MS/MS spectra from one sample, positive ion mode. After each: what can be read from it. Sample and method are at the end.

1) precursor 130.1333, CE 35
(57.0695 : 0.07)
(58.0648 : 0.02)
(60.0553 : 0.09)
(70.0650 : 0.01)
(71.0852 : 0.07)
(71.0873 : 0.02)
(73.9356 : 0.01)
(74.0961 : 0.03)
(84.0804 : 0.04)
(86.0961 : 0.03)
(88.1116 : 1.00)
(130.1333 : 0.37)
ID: C6H16N3+; most likely C6H15N3 as [M+H]+. No structure assigned. Likely class: Organonitrogen compounds. It comes off at 3.2 min.
Chance of each structure for C6H15N3 [M+H]+: 2-pentylguanidine, CCCCCN=C(N)N: 6%; 2-(3-methylbutyl)guanidine, CC(C)CCN=C(N)N: 5%; none of these: 89%
Annotated peaks: m/z 130.1333 C6H16N3+ precursor; m/z 88.1116 C5H14N+ loss of CH2N2; m/z 71.0852 C5H11+ loss of CH5N3; m/z 57.0695 C4H9+ loss of C2H7N3

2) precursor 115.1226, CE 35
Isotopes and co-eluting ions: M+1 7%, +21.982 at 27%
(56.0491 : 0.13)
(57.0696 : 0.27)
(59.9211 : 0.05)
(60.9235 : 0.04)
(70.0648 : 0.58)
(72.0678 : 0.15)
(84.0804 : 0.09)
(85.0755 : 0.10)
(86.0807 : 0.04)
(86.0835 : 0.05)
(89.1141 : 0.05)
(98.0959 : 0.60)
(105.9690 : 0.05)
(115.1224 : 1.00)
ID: C6H15N2+; most likely C6H14N2 as [M+H]+. No structure assigned. Likely class: Organonitrogen compounds. It comes off at 3.2 min.
Chance of each structure for C6H14N2 [M+H]+: hexan-2-ylidenehydrazine, CCCCC(C)=NN: 9%; N'-methylpentanimidamide, CCCCC(N)=NC: 3%; 3-methylpentan-2-ylidenehydrazine, CCC(C)C(C)=NN: 3%; none of these: 85%
Annotated peaks: m/z 115.1224 C6H15N2+ precursor; m/z 98.0959 C6H12N+ loss of NH3; m/z 85.0755 C4H9N2+ loss of C2H6; m/z 84.0804 C5H10N+ loss of CH5N; m/z 70.0648 C4H8N+ loss of C2H7N; m/z 57.0696 C4H9+ loss of C2H6N2; m/z 56.0491 C3H6N+ loss of C3H9N

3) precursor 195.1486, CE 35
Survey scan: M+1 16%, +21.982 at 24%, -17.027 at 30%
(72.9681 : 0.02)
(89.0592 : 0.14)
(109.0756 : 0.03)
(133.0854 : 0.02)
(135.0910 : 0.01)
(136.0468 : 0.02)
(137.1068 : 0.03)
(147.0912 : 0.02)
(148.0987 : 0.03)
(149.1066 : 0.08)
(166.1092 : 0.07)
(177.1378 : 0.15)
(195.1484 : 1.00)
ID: The ion is C11H19N2O+. It comes off at 3.2 min.
Annotated peaks: m/z 195.1484 C11H19N2O+ precursor; m/z 177.1378 C11H17N2+ loss of H2O; m/z 166.1092 C9H14N2O+•; m/z 149.1066 C9H13N2+ loss of C2H6O; m/z 148.0987 C9H12N2+•; m/z 147.0912 C9H11N2+ loss of C2H8O; m/z 137.1068 C8H13N2+ loss of C3H6O; m/z 135.0910 C8H11N2+ loss of C3H8O; m/z 109.0756 C6H9N2+ loss of C5H10O

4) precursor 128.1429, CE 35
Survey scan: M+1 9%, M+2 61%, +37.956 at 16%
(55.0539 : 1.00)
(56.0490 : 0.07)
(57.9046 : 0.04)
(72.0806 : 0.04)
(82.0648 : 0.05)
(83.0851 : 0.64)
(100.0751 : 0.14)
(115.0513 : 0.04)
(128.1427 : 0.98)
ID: The ion is C8H18N+. Likely class: Organonitrogen compounds. It comes off at 3.2 min.
Annotated peaks: m/z 128.1427 C8H18N+ precursor; m/z 83.0851 C6H11+ loss of C2H7N; m/z 56.0490 C3H6N+ loss of C5H12; m/z 55.0539 C4H7+ loss of C4H11N

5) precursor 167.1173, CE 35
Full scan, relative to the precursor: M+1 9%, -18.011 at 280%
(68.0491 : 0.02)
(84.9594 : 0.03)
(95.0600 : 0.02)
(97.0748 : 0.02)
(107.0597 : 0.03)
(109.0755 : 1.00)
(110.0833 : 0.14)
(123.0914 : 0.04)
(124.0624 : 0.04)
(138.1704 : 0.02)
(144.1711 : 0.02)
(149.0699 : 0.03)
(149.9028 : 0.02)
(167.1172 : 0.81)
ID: C9H15N2O+; most likely C9H14N2O as [M+H]+. No structure assigned. It comes off at 3.2 min.
Annotated peaks: m/z 167.1172 C9H15N2O+ precursor; m/z 123.0914 C7H11N2+ loss of C2H4O; m/z 109.0755 C6H9N2+ loss of C3H6O

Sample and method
Organism or sample type: Homo sapiens
Mass spectrometer: Obitrap ID-X Tribrid
Run details: material: tibial bone; method: HILIC, positive ESI, metabolomics; time: 219 days post-mortem; decomposition stage: Skeletonised; clinical group: deceased body donor
Data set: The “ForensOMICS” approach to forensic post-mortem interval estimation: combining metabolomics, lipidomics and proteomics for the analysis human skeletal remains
